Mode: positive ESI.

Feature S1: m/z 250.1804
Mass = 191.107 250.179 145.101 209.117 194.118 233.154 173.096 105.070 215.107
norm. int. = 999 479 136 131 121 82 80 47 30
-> The ion is C15H24NO2+. Retention 535 s.
Peak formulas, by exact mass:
- m/z 105.070 C8H9+ (C7H15NO2 lost)
- m/z 145.101 C11H13+ (C4H11NO2 lost)
- m/z 173.096 C12H13O+ (C3H11NO lost)
- m/z 191.107 C12H15O2+ (C3H9N lost)
- m/z 194.118 C11H16NO2+ (C4H8 lost)
- m/z 233.154 C15H21O2+ (NH3 lost)
- m/z 250.179 C15H24NO2+ precursor

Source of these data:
Source given for the study: environmental samples
MS platform: Q Exactive
Study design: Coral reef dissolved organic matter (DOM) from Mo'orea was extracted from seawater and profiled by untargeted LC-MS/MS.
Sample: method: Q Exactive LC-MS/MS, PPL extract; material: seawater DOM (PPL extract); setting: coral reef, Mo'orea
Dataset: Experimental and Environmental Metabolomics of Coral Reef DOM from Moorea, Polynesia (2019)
